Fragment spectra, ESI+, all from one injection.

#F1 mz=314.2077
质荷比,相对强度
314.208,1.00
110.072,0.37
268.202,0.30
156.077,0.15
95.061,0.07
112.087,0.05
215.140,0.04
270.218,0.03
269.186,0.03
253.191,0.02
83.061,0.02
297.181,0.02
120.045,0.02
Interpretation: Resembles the [M+H]+ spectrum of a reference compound (CCCCCCCC(C)NC(Cc1cnc[nH]1)C(=O)O, m/z 282.2176); the precursor differs by +O2. That gives C15H27N3O4 ([M+H]+). Reads as two more oxygens. The scaffold is a hypothesis. Eluted at 2.3 min.
Peak assignments: 83.061 = C4H7N2+ | 95.061 = C5H7N2+ | 110.072 = C5H8N3+ | 112.087 = C5H10N3+ | 156.077 = C6H10N3O2+ | 268.202 = C14H26N3O2+ (loss of CH2O2) | 270.218 = C14H28N3O2+ (loss of CO2) | 314.208 = C15H28N3O4+ precursor

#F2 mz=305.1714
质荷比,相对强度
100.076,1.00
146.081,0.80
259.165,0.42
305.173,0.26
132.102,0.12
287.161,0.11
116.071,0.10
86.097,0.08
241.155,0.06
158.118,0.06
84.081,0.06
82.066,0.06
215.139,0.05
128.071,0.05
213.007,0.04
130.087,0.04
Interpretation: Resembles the [M+H]+ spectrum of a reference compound (CC(NC(C(=O)O)C(C)O)C(=O)O, m/z 192.0866); the precursor differs by +C6H11NO. Formula C13H24N2O6, [M+H]+. The link is tentative. Eluted at 2.3 min.
Peak assignments: 82.066 = C5H8N+ | 84.081 = C5H10N+ | 100.076 = C5H10NO+ | 128.071 = C6H10NO2+ | 146.081 = C6H12NO3+ | 215.139 = C10H19N2O3+ (loss of C3H6O3) | 241.155 = C12H21N2O3+ (loss of CH2O2 + H2O) | 259.165 = C12H23N2O4+ (loss of CH2O2) | 287.161 = C13H23N2O5+ (loss of H2O) | 305.173 = C13H25N2O6+ precursor

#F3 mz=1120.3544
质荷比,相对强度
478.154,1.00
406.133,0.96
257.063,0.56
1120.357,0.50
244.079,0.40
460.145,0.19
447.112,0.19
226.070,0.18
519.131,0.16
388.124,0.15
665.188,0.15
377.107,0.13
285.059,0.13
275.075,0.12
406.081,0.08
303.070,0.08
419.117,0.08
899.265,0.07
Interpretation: Not annotated. Eluted at 2.4 min.

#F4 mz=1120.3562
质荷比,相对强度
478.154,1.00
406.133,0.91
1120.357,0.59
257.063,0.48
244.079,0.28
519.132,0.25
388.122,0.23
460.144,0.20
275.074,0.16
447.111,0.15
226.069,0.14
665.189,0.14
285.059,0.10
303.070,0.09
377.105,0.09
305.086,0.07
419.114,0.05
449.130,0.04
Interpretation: Not annotated. Eluted at 2.4 min.

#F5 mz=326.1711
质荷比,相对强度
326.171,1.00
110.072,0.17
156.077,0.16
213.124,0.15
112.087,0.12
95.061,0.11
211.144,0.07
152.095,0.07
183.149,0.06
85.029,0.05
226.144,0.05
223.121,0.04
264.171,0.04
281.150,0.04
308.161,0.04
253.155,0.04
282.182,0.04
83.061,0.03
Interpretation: Ion C15H24N3O5+, likely [M+H]+ of C15H23N3O5; structure open. Eluted at 2.5 min.
Peak assignments: 83.061 = C4H7N2+ | 85.029 = C4H5O2+ | 95.061 = C5H7N2+ | 110.072 = C5H8N3+ | 112.087 = C5H10N3+ | 152.095 = C8H12N2O+• | 156.077 = C6H10N3O2+ | 183.149 = C10H19N2O+ | 211.144 = C11H19N2O2+ | 213.124 = C10H17N2O3+ | 223.121 = C12H17NO3+• | 226.144 = C12H20NO3+ | 253.155 = C13H21N2O3+ (loss of C2H3NO2) | 264.171 = C14H22N3O2+ (loss of CH2O3) | 281.150 = C14H21N2O4+ (loss of CH3NO) | 282.182 = C14H24N3O3+ (loss of CO2) | 308.161 = C15H22N3O4+ (loss of H2O) | 326.171 = C15H24N3O5+ precursor
Structure candidates for C15H23N3O5 [M+H]+, most likely first: O=C(O)CCCCCCCC(=O)NC(Cc1cnc[nH]1)C(=O)O (in silico), p=14% | other, p=86%

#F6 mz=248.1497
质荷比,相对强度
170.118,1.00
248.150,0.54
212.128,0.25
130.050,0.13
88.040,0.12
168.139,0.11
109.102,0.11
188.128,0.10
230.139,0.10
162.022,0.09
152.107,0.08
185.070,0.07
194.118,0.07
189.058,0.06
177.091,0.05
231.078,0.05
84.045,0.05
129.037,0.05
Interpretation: Ion C11H22NO5+, likely [M+H]+ of C11H21NO5; structure open. Likely class: Carboxylic acids and derivatives. Eluted at 2.5 min.
Peak assignments: 84.045 = C4H6NO+ | 88.040 = C3H6NO2+ | 109.102 = C8H13+ | 130.050 = C5H8NO3+ | 152.107 = C9H14NO+ (loss of C2H8O4) | 168.139 = C10H18NO+ (loss of CH4O4) | 170.118 = C9H16NO2+ (loss of C2H6O3) | 177.091 = C11H13O2+ (loss of H9NO3) | 188.128 = C9H18NO3+ (loss of C2H4O2) | 194.118 = C11H16NO2+ (loss of 3 H2O) | 212.128 = C11H18NO3+ (loss of 2 H2O) | 230.139 = C11H20NO4+ (loss of H2O) | 248.150 = C11H22NO5+ precursor

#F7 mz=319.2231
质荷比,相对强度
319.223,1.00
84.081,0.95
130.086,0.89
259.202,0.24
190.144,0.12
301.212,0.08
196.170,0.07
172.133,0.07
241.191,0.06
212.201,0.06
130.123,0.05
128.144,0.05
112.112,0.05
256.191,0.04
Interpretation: Ion C15H31N2O5+, likely [M+H]+ of C15H30N2O5; structure open. Eluted at 2.6 min.
Peak assignments: 84.081 = C5H10N+ | 112.112 = C7H14N+ | 128.144 = C8H18N+ | 130.086 = C6H12NO2+ | 130.123 = C7H16NO+ | 172.133 = C9H18NO2+ | 190.144 = C9H20NO3+ | 196.170 = C12H22NO+ | 212.201 = C13H26NO+ | 241.191 = C13H25N2O2+ (loss of C2H6O3) | 256.191 = C14H26NO3+ (loss of CH5NO2) | 259.202 = C13H27N2O3+ (loss of C2H4O2) | 301.212 = C15H29N2O4+ (loss of H2O) | 319.223 = C15H31N2O5+ precursor

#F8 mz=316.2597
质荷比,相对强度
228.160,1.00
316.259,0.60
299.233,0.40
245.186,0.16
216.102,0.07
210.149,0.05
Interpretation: Ion C16H34N3O3+, likely [M+H]+ of C16H33N3O3; structure open. Eluted at 2.6 min.
Peak assignments: 228.160 = C12H22NO3+ (loss of C4H12N2) | 245.186 = C12H25N2O3+ (loss of C4H9N) | 299.233 = C16H31N2O3+ (loss of NH3) | 316.259 = C16H34N3O3+ precursor
Structure candidates for C16H33N3O3 [M+H]+, most likely first: NCCCCNCCCNC(=O)CCCCCCCC(=O)O (in silico), p=9% | NCCCNCCCCNC(=O)CCCCCCCC(=O)O (in silico), p=7% | other, p=84%

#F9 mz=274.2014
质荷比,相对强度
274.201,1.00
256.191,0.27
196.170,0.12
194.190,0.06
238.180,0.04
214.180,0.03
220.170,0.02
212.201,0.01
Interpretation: Ion C14H28NO4+, likely [M+H]+ of C14H27NO4; structure open. Eluted at 2.6 min.
Peak assignments: 194.190 = C13H24N+ (loss of CH4O4) | 196.170 = C12H22NO+ (loss of C2H6O3) | 212.201 = C13H26NO+ (loss of CH2O3) | 214.180 = C12H24NO2+ (loss of C2H4O2) | 220.170 = C14H22NO+ (loss of 3 H2O) | 238.180 = C14H24NO2+ (loss of 2 H2O) | 256.191 = C14H26NO3+ (loss of H2O) | 274.201 = C14H28NO4+ precursor

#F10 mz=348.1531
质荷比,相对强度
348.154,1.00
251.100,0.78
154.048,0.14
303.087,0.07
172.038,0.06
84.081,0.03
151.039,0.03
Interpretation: Ion C15H23N3NaO5+, likely [M+Na]+ of C15H23N3O5; structure open. Eluted at 2.6 min.
Peak assignments: 84.081 = C5H10N+ | 151.039 = C8H7O3+ | 154.048 = C5H9NNaO3+ | 172.038 = C8H7NNaO2+ | 251.100 = C10H16N2NaO4+ (loss of C5H7NO) | 348.154 = C15H23N3NaO5+ precursor
Structure candidates for C15H23N3O5 [M+Na]+, most likely first: O=C(O)C1CCCN1C(=O)C1CCCN1C(=O)C1CC(O)CN1, p=20% | CC(=O)NC(C)C(=O)N1CCCC1C(=O)N1CCCC1C(=O)O (in silico), p=9% | other, p=71%

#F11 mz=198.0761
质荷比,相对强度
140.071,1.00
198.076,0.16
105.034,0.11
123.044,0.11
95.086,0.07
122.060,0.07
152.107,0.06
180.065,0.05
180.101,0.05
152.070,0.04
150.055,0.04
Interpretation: Ion C9H12NO4+, likely [M+H]+ of C9H11NO4; structure open. Eluted at 2.6 min.
Peak assignments: 95.086 = C7H11+ | 105.034 = C7H5O+ (loss of C2H7NO3) | 122.060 = C7H8NO+ (loss of C2H4O3) | 123.044 = C7H7O2+ (loss of C2H5NO2) | 140.071 = C7H10NO2+ (loss of C2H2O2) | 150.055 = C8H8NO2+ (loss of CH4O2) | 198.076 = C9H12NO4+ precursor
Structure candidates for C9H11NO4 [M+H]+, most likely first: 2-hydroxy-N-(2-hydroxy-4-methoxyphenyl)acetamide, COc1ccc(NC(=O)CO)c(O)c1, p=16% | COc1ccc(O)c(NC(=O)CO)c1 (in silico), p=3% | other, p=81%

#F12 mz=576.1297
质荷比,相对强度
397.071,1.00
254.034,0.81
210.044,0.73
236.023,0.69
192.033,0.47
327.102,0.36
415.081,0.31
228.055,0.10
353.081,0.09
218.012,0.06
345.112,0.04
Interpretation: Unassigned. Eluted at 2.6 min.

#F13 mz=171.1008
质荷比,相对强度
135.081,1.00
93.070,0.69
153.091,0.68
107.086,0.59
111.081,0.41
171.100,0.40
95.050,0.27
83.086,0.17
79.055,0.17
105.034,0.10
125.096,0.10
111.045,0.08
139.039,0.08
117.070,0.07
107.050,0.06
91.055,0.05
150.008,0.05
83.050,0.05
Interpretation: Ion C9H15O3+, likely [M+H]+ of C9H14O3; structure open. Eluted at 2.7 min.
Peak assignments: 79.055 = C6H7+ (loss of C3H8O3) | 83.050 = C5H7O+ (loss of C4H8O2) | 83.086 = C6H11+ (loss of C3H4O3) | 91.055 = C7H7+ (loss of C2H8O3) | 93.070 = C7H9+ (loss of C2H6O3) | 95.050 = C6H7O+ (loss of C3H8O2) | 105.034 = C7H5O+ (loss of C2H10O2) | 107.050 = C7H7O+ (loss of C2H8O2) | 107.086 = C8H11+ (loss of CH2O2 + H2O) | 111.045 = C6H7O2+ (loss of C3H8O) | 111.081 = C7H11O+ (loss of C2H4O2) | 117.070 = C9H9+ (loss of 3 H2O) | 125.096 = C8H13O+ (loss of CH2O2) | 135.081 = C9H11O+ (loss of 2 H2O) | 153.091 = C9H13O2+ (loss of H2O)
Structure candidates for C9H14O3 [M+H]+, most likely first: 5-(4-oxopentyl)oxolan-2-one, CC(=O)CCCC1CCC(=O)O1, p=29% | 6-(3-oxobutyl)oxan-2-one, CC(=O)CCC1CCCC(=O)O1, p=8% | other, p=63%

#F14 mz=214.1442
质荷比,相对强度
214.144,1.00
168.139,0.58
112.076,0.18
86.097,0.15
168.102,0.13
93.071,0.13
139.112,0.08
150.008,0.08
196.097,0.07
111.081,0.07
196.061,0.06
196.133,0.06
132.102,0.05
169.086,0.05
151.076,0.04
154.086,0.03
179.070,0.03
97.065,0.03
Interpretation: Composition C11H20NO3+; not identified further. Eluted at 2.7 min.
Peak assignments: 86.097 = C5H12N+ | 93.071 = C7H9+ | 97.065 = C6H9O+ | 111.081 = C7H11O+ | 112.076 = C6H10NO+ | 132.102 = C6H14NO2+ (loss of C5H6O) | 139.112 = C9H15O+ (loss of C2H5NO2) | 151.076 = C9H11O2+ (loss of C2H9NO) | 154.086 = C8H12NO2+ (loss of C3H8O) | 168.102 = C9H14NO2+ (loss of C2H6O) | 168.139 = C10H18NO+ (loss of CH2O2) | 169.086 = C9H13O3+ (loss of C2H7N) | 196.133 = C11H18NO2+ (loss of H2O) | 214.144 = C11H20NO3+ precursor

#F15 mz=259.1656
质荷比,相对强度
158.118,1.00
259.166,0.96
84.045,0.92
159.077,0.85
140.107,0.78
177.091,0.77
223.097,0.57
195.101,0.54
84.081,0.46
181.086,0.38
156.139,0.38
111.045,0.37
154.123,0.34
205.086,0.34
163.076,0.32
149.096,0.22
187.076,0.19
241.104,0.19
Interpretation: Composition C12H23N2O4+; not identified further. Eluted at 2.7 min.
Peak assignments: 84.045 = C4H6NO+ | 84.081 = C5H10N+ | 111.045 = C6H7O2+ | 140.107 = C8H14NO+ | 149.096 = C10H13O+ | 154.123 = C9H16NO+ | 156.139 = C9H18NO+ | 158.118 = C8H16NO2+ | 159.077 = C6H11N2O3+ | 163.076 = C10H11O2+ (loss of C2H12N2O2) | 177.091 = C11H13O2+ (loss of CH10N2O2) | 181.086 = C10H13O3+ (loss of C2H10N2O) | 195.101 = C11H15O3+ (loss of CH8N2O) | 259.166 = C12H23N2O4+ precursor

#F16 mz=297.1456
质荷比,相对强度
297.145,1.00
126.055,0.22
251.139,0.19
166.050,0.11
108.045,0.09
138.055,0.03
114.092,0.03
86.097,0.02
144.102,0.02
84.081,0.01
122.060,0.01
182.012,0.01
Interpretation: Ion C14H21N2O5+, likely [M+H]+ of C14H20N2O5; structure open. Likely class: Carboxylic acids and derivatives. Eluted at 2.7 min.
Peak assignments: 84.081 = C5H10N+ | 86.097 = C5H12N+ | 108.045 = C6H6NO+ | 114.092 = C6H12NO+ | 122.060 = C7H8NO+ | 126.055 = C6H8NO2+ | 138.055 = C7H8NO2+ | 144.102 = C7H14NO2+ | 166.050 = C8H8NO3+ | 251.139 = C13H19N2O3+ (loss of CH2O2) | 297.145 = C14H21N2O5+ precursor

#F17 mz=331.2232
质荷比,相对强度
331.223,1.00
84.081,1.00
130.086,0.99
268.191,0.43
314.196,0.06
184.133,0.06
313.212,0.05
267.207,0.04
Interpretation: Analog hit: Lys-C8:0 | CCCCCCCC(=O)NC(CCCCN)C(=O)O | [M+H]+ | delta +58.0055 | +C2H2O2. That gives C16H30N2O5 ([M+H]+). The scaffold is a hypothesis. Eluted at 2.7 min.
Peak assignments: 84.081 = C5H10N+ | 130.086 = C6H12NO2+ | 184.133 = C10H18NO2+ | 268.191 = C15H26NO3+ (loss of CH5NO2) | 313.212 = C16H29N2O4+ (loss of H2O) | 314.196 = C16H28NO5+ (loss of NH3) | 331.223 = C16H31N2O5+ precursor

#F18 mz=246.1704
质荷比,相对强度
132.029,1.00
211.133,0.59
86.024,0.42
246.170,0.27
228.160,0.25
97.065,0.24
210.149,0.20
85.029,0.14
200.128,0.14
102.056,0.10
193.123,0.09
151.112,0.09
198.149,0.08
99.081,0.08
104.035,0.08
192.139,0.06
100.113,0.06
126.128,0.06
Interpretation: Composition C12H24NO4+; not identified further. Eluted at 2.8 min.
Peak assignments: 85.029 = C4H5O2+ | 86.024 = C3H4NO2+ | 97.065 = C6H9O+ | 99.081 = C6H11O+ | 100.113 = C6H14N+ | 102.056 = C4H8NO2+ | 104.035 = C3H6NO3+ | 126.128 = C8H16N+ | 132.029 = C4H6NO4+ | 151.112 = C10H15O+ (loss of C2H9NO3) | 192.139 = C12H18NO+ (loss of 3 H2O) | 193.123 = C12H17O2+ (loss of 2 H2O + NH3) | 198.149 = C11H20NO2+ (loss of CH4O2) | 200.128 = C10H18NO3+ (loss of C2H6O) | 210.149 = C12H20NO2+ (loss of 2 H2O) | 211.133 = C12H19O3+ (loss of H2O + NH3) | 228.160 = C12H22NO3+ (loss of H2O) | 246.170 = C12H24NO4+ precursor

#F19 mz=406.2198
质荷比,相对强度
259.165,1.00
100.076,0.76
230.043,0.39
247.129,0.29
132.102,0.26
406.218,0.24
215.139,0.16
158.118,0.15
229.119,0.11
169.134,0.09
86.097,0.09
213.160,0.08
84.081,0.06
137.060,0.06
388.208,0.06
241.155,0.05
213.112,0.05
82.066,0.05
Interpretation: Ion C17H32N3O8+, likely [M+H]+ of C17H31N3O8; structure open. Eluted at 2.8 min.
Peak assignments: 82.066 = C5H8N+ | 84.081 = C5H10N+ | 86.097 = C5H12N+ | 100.076 = C5H10NO+ | 132.102 = C6H14NO2+ | 137.060 = C8H9O2+ | 158.118 = C8H16NO2+ | 169.134 = C9H17N2O+ | 213.112 = C11H17O4+ | 213.160 = C11H21N2O2+ | 215.139 = C10H19N2O3+ | 229.119 = C10H17N2O4+ | 230.043 = C9H10O7+• | 241.155 = C12H21N2O3+ | 247.129 = C10H19N2O5+ | 259.165 = C12H23N2O4+ | 388.208 = C17H30N3O7+ (loss of H2O) | 406.218 = C17H32N3O8+ precursor

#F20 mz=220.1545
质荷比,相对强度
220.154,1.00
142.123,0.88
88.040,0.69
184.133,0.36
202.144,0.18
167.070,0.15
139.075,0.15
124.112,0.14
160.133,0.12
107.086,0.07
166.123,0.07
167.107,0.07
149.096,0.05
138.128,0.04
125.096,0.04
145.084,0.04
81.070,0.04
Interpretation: Composition C10H22NO4+; not identified further. Eluted at 2.8 min.
Peak assignments: 81.070 = C6H9+ | 88.040 = C3H6NO2+ | 107.086 = C8H11+ | 124.112 = C8H14N+ (loss of C2H8O4) | 125.096 = C8H13O+ (loss of C2H9NO3) | 138.128 = C9H16N+ (loss of CH6O4) | 139.075 = C8H11O2+ (loss of C2H11NO2) | 142.123 = C8H16NO+ (loss of C2H6O3) | 149.096 = C10H13O+ (loss of H9NO3) | 160.133 = C8H18NO2+ (loss of C2H4O2) | 166.123 = C10H16NO+ (loss of 3 H2O) | 167.107 = C10H15O2+ (loss of 2 H2O + NH3) | 184.133 = C10H18NO2+ (loss of 2 H2O) | 202.144 = C10H20NO3+ (loss of H2O) | 220.154 = C10H22NO4+ precursor

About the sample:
Organism or sample type: Mus musculus
Instrument: Q Exactive
Preparation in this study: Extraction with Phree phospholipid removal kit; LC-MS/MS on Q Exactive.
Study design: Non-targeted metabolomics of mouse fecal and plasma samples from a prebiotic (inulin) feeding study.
Treatment: inulin prebiotic
Extract: Phree phospholipid removal kit
Title: Plasma and Fecal Samples
Keywords: metabolomics, plasma
